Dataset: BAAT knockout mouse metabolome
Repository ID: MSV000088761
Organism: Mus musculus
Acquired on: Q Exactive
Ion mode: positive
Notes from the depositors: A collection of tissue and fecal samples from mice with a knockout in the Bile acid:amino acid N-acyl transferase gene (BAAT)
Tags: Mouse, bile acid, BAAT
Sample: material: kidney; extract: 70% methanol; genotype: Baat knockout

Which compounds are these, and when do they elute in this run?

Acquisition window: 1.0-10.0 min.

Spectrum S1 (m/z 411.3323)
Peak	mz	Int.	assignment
1	55.0545	76	C4H7+
2	60.0558	89
3	67.0540	74	C5H7+
4	69.0698	79	C5H9+
5	70.0651	625	C4H8N+
6	72.0808	86	C4H10N+
7	93.0702	54	C7H9+
8	95.0853	81	C7H11+
9	112.0868	191	C5H10N3+
10	113.0711	54	C5H9N2O+
11	115.0866	70	C5H11N2O+
12	116.0704	191	C5H10NO2+
13	135.8454	53
14	158.0925	266	C6H12N3O2+
15	175.1185	100	C6H15N4O2+
16	178.0890	53
17	411.3317	999	C22H43N4O3+ precursor
Which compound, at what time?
Level 3: C22H42N4O3 | [M+H]+ | FA 16:1 amide of arginine or isomer. It comes off at 6.5 min.

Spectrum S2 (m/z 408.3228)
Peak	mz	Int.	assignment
1	60.0809	184	C3H10N+
2	71.0729	148
3	84.0442	39
4	86.0963	911	C5H12N+
5	92.9807	34
6	98.9840	104	H4O4P+
7	104.1069	35	C5H14NO+
8	124.9997	743	C2H6O4P+
9	160.9288	37
10	184.0736	278	C5H15NO4P+
11	283.2806	37
12	408.3229	999	C21H47NO4P+ precursor
Which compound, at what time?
C21H47NO4P, seen as [M]+. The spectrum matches Miltefosine, CCCCCCCCCCCCCCCCOP(=O)(O)OCC[N+](C)(C)C (MSI level 2). The spectrum does not place double bonds or branches. It comes off at 7.5 min.

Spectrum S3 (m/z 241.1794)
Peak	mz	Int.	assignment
1	57.0337	701	C3H5O+
2	67.0544	139	C5H7+
3	69.0699	150	C5H9+
4	75.0440	144	C3H7O2+
5	79.0542	79	C6H7+
6	81.0699	312	C6H9+
7	93.0699	485	C7H9+
8	95.0854	234	C7H11+
9	105.0699	113	C8H9+
10	107.0853	359	C8H11+
11	109.1010	184	C8H13+
12	111.0803	157	C7H11O+
13	121.1011	227	C9H13+
14	123.1169	125	C9H15+
15	133.1012	76
16	147.1166	179	C11H15+ (loss of C3H10O3)
17	149.1323	999	C11H17+ (loss of C3H8O3)
18	151.1118	104	C10H15O+ (loss of C4H10O2)
19	177.1639	133	C13H21+ (loss of CH2O2 + H2O)
20	187.1479	147	C14H19+ (loss of 3 H2O)
21	205.1586	605	C14H21O+ (loss of 2 H2O)
22	223.1694	732	C14H23O2+ (loss of H2O)
What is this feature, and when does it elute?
The ion is C14H25O3+. It comes off at 6.3 min.

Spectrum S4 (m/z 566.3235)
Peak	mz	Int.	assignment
1	60.0810	174	C3H10N+
2	71.0730	49
3	86.0963	475	C5H12N+
4	98.9843	47	H4O4P+
5	104.1069	999	C5H14NO+
6	124.9998	267	C2H6O4P+
7	184.0733	893	C5H15NO4P+
8	548.3127	69	C30H47NO6P+ (loss of H2O)
9	566.3242	236	C30H49NO7P+ precursor
Annotation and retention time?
Tentative composition C30H49NO7P+. It comes off at 7.0 min.

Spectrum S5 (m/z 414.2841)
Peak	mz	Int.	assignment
1	55.0544	48	C4H7+
2	60.0810	187	C3H10N+
3	69.0700	68	C5H9+
4	81.0698	101	C6H9+
5	85.0283	860	C4H5O2+
6	93.0701	54	C7H9+
7	95.0854	185	C7H11+
8	105.0701	51	C8H9+
9	107.0853	72	C8H11+
10	109.1011	178	C8H13+
11	119.0856	60	C9H11+
12	125.0601	46	C7H9O2+
13	125.0962	69	C8H13O+
14	133.1014	56	C10H13+
15	137.0961	46	C9H13O+
16	144.1019	59	C7H14NO2+
17	175.1478	54	C13H19+
18	189.1629	136	C14H21+
19	199.1485	55	C15H19+
20	217.1592	83	C15H21O+
21	235.1685	136	C15H23O2+
22	414.2845	999	C22H40NO6+ precursor
What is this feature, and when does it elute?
[M+H]+ of CAR 15:2;O2, C22H39NO6 (rule-based lipid annotation). It comes off at 5.3 min.

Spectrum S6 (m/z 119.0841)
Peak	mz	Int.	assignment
1	91.0541	211	C7H7+ (loss of C2H4)
2	91.0652	89
3	119.0854	999	C9H11+ precursor
Which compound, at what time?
The ion is C9H11+. It comes off at 6.7 min.

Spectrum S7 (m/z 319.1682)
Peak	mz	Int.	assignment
1	56.0497	211	C3H6N+
2	61.0108	197	C2H5S+
3	86.0963	999	C5H12N+
4	98.0598	100	C5H8NO+
5	104.0528	378	C4H10NS+
6	146.0634	235	C6H12NOS+
7	146.1175	911	C7H16NO2+
8	174.0580	95	C7H12NO2S+
Which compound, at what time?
C14H27N2O4S+; most likely C14H26N2O4S as [M+H]+. No structure assigned. Likely class: Carboxylic acids and derivatives. It comes off at 5.2 min.
Structure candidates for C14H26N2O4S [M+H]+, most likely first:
  COC(=O)C(CC(C)C)NC(=O)C(CCSC)NC(C)=O (in silico): 0.20
  not listed: 0.80

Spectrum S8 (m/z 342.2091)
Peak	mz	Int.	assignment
1	75.0262	999	C3H7S+
2	81.0698	124	C6H9+
3	92.0526	123	C3H10NS+
4	93.0697	184	C7H9+
5	95.0854	159	C7H11+
6	107.0856	220	C8H11+
7	119.0855	52	C9H11+
8	121.0646	225	C8H9O+
9	121.1010	47	C9H13+
10	131.0854	45	C10H11+
11	135.0800	84	C9H11O+
12	145.1010	71	C11H13+
13	173.0952	52	C12H13O+
14	177.1277	69	C12H17O+
15	177.1631	49	C13H21+
16	187.1476	83	C14H19+
17	205.1579	173	C14H21O+
18	215.1429	140	C15H19O+
19	233.1529	171	C15H21O2+
20	268.1725	47	C15H26NOS+ (loss of C3H6O2)
21	296.2039	117	C17H30NOS+ (loss of CH2O2)
22	324.1995	365	C18H30NO2S+ (loss of H2O)
Which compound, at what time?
C18H32NO3S+; most likely C18H31NO3S as [M+H]+. No structure assigned. It comes off at 6.3 min.

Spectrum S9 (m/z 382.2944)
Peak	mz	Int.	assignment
1	53.0024	34	C3HO+
2	55.0545	37	C4H7+
3	60.0808	157	C3H10N+
4	69.0699	556	C5H9+
5	81.0699	73	C6H9+
6	83.0855	41	C6H11+
7	85.0284	799	C4H5O2+
8	109.1011	140	C8H13+
9	123.1169	89	C9H15+
10	130.0773	31
11	135.8835	32
12	139.1117	50	C9H15O+
13	144.1018	51	C7H14NO2+
14	153.9099	33
15	256.1561	34
16	382.2944	999	C22H40NO4+ precursor
Which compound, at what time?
The ion is C22H40NO4+. It comes off at 6.3 min.

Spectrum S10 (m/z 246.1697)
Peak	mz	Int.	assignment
1	55.0544	74	C4H7+
2	57.0700	63	C4H9+ (*CCCC)
3	67.0543	73	C5H7+
4	69.0699	468	C5H9+
5	75.0261	55
6	76.0392	999	C2H6NO2+
7	79.0543	54	C6H7+
8	81.0697	78	C6H9+
9	83.0853	133	C6H11+
10	93.0698	119	C7H9+
11	95.0853	68	C7H11+
12	97.0644	117	C6H9O+
13	99.0805	41
14	107.0855	122	C8H11+
15	109.1009	54	C8H13+
16	135.1168	257	C10H15+
17	153.1274	154	C10H17O+ (loss of C2H7NO3)
18	228.1591	216	C12H22NO3+ (loss of H2O)
19	246.1705	40	C12H24NO4+ precursor
Which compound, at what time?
Neutral formula C12H23NO4 ([M+H]+); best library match 3-hydroxydecanoyl glycine, SMILES CCCCCCCC(O)CC(=O)NCC(=O)O. Isomers are not excluded. It comes off at 5.5 min.

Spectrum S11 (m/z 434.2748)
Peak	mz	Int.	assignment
1	55.0544	62	C4H7+
2	67.0543	167	C5H7+
3	69.0698	104	C5H9+
4	81.0698	390	C6H9+
5	83.0855	66	C6H11+
6	85.0283	74	C4H5O2+
7	93.0698	87	C7H9+
8	95.0854	735	C7H11+
9	97.1010	47	C7H13+
10	105.0695	45	C8H9+
11	107.0855	135	C8H11+
12	109.1011	515	C8H13+
13	121.1011	295	C9H13+
14	123.1168	143	C9H15+
15	135.1167	100	C10H15+
16	137.1326	91	C10H17+
17	159.1165	44	C12H15+
18	177.1629	145	C13H21+
19	181.1220	39
20	201.1641	100	C15H21+
21	219.1748	139	C15H23O+
22	237.1845	999	C15H25O2+
Identity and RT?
C21H40NO8+; most likely C21H36O8 as [M+NH4]+. No structure assigned. It comes off at 5.5 min.

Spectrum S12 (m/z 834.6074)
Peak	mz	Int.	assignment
1	70.0649	54
2	81.0701	62	C6H9+
3	91.0627	60
4	99.0100	59
5	99.9713	61
6	105.0697	61	C8H9+
7	107.0853	134	C8H11+
8	119.0851	80	C9H11+
9	159.1169	83	C12H15+
10	174.8665	65
11	182.2096	67
12	213.1637	103	C16H21+
13	340.6505	68
14	344.1536	81	C12H26NO10+
15	355.2623	999	C24H35O2+
16	373.2724	728	C24H37O3+
17	391.2840	98	C24H39O4+
18	426.3192	233
19	616.1878	80
20	680.5286	75	C36H74NO10+
What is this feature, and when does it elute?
The ion is C48H84NO10+. It comes off at 6.2 min.

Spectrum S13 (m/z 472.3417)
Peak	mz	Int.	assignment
1	55.0544	68	C4H7+
2	57.0337	60	C3H5O+
3	60.0810	293	C3H10N+
4	67.0542	296	C5H7+
5	69.0697	33
6	79.0542	297	C6H7+
7	81.0698	224	C6H9+
8	85.0283	999	C4H5O2+
9	91.0662	31
10	93.0698	242	C7H9+
11	95.0492	48	C6H7O+
12	95.0854	132	C7H11+
13	105.0695	145	C8H9+
14	107.0854	80	C8H11+
15	117.0696	45	C9H9+
16	119.0853	108	C9H11+
17	121.1008	50	C9H13+
18	131.0854	63	C10H11+
19	133.1011	51	C10H13+
20	144.1015	71	C7H14NO2+
21	145.1013	50	C11H13+
22	472.3413	998	C29H46NO4+ precursor
Annotation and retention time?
The ion is C29H46NO4+. Likely class: Fatty Acyls. It comes off at 7.0 min.

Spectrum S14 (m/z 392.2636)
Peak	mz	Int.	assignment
1	57.0337	167	C3H5O+
2	61.0652	34
3	67.0542	55	C5H7+
4	69.0699	77	C5H9+
5	81.0699	229	C6H9+
6	85.0283	124	C4H5O2+
7	85.0648	259	C5H9O+
8	93.0694	60	C7H9+
9	95.0856	96	C7H11+
10	107.0856	83	C8H11+
11	109.1009	71	C8H13+
12	121.1011	200	C9H13+
13	123.1168	262	C9H15+
14	135.1164	77	C10H15+
15	139.1119	68	C9H15O+
16	149.0239	46	C8H5O3+
17	150.0272	52
18	177.1637	292	C13H21+
19	195.1747	130	C13H23O+
20	213.1846	999	C13H25O2+
21	229.7892	44
22	346.3281	44
Which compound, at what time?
C19H38NO7+; most likely C19H34O7 as [M+NH4]+. No structure assigned. It comes off at 5.3 min.

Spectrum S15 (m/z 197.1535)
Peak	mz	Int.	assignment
1	55.0545	47	C4H7+
2	57.0337	999	C3H5O+
3	59.0497	31
4	67.0543	43	C5H7+
5	69.0698	40	C5H9+
6	79.0541	59	C6H7+
7	81.0698	158	C6H9+
8	85.0648	37
9	87.0804	67	C5H11O+
10	93.0698	174	C7H9+
11	95.0854	32
12	105.0697	56	C8H9+ (loss of C4H12O2)
13	107.0854	524	C8H11+ (loss of C4H10O2)
14	112.0756	115
15	121.1011	299	C9H13+ (loss of C3H8O2)
16	123.0803	32
17	123.1167	224	C9H15+ (loss of C3H6O2)
18	125.0961	450	C8H13O+ (loss of C4H8O)
19	153.1390	41
20	161.1321	58	C12H17+ (loss of 2 H2O)
21	179.1434	194	C12H19O+ (loss of H2O)
22	197.1537	101	C12H21O2+ precursor
What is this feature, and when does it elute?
The ion is C12H21O2+. It comes off at 6.0 min.

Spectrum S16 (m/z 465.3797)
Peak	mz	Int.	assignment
1	70.0652	349	C4H8N+
2	71.0606	72	C3H7N2+
3	81.0702	64	C6H9+
4	115.0867	74	C5H11N2O+
5	116.0709	177	C5H10NO2+
6	158.0929	71	C6H12N3O2+
7	158.1292	102	C7H16N3O+
8	161.0217	73
9	201.8027	64
10	203.1502	113	C8H19N4O2+
11	299.0138	65
12	455.2197	74
13	465.3794	999	C26H49N4O3+ precursor
Which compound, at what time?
C26H49N4O3+; most likely C26H48N4O3 as [M+H]+. No structure assigned. It comes off at 6.8 min.

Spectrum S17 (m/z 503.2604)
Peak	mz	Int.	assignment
1	55.0544	110	C4H7+
2	67.0542	273	C5H7+
3	74.0060	118	C2H4NS+
4	74.0236	342	C2H4NO2+
5	76.0216	124	C2H6NS+
6	79.0541	138	C6H7+
7	81.0698	370	C6H9+
8	93.0698	161	C7H9+
9	95.0853	245	C7H11+
10	107.0854	104	C8H11+
11	109.1011	107	C8H13+
12	120.0113	366	C3H6NO2S+
13	122.0270	999	C3H8NO2S+
14	151.9833	543	C3H6NO2S2+
15	153.9990	163	C3H8NO2S2+
16	177.9990	98	C5H8NO2S2+
17	195.0256	115
18	241.0307	976
19	261.2211	120	C18H29O+
20	382.2398	177	C21H36NO3S+
21	384.2556	151	C21H38NO3S+
22	503.2610	421	C24H43N2O5S2+ precursor
Annotation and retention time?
C24H43N2O5S2+; most likely C24H42N2O5S2 as [M+H]+. No structure assigned. Likely class: Carboxylic acids and derivatives. It comes off at 7.2 min.

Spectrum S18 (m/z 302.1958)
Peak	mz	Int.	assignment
1	75.0262	580
2	81.0698	147	C6H9+
3	93.0699	118	C7H9+
4	95.0855	88	C7H11+
5	105.0699	379	C8H9+
6	107.0854	141	C8H11+
7	109.1012	100	C8H13+
8	119.0852	186	C9H11+
9	121.1011	84	C9H13+
10	123.1167	110	C9H15+
11	147.1167	555	C11H15+
12	149.1324	150	C11H17+
13	165.1273	123	C11H17O+
14	175.1118	510	C12H15O+
15	179.1066	90
16	193.1222	474	C12H17O2+
17	203.1427	123	C14H19O+ (loss of CH9NO4)
18	223.1690	127	C14H23O2+ (loss of CH5NO3)
19	231.1380	341	C15H19O2+ (loss of H9NO3)
20	249.1481	999	C15H21O3+ (loss of 2 H2O + NH3)
21	267.1588	896	C15H23O4+ (loss of H2O + NH3)
22	284.1672	212
Identity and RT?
C15H28NO5+; most likely C15H24O5 as [M+NH4]+. No structure assigned. It comes off at 5.6 min.

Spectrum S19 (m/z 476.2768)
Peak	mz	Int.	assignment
1	60.0809	58	C3H10N+
2	69.0699	86	C5H9+
3	81.0698	122	C6H9+
4	86.0964	249	C5H12N+
5	95.0854	33
6	104.1066	55	C5H14NO+
7	124.9998	145	C2H6O4P+
8	184.0733	999	C5H15NO4P+
9	293.2108	76	C18H29O3+
Annotation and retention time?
[M+H]+ of LPC 15:3, C23H42NO7P (rule-based lipid annotation). Double-bond position and branching are not determined. It comes off at 6.1 min.
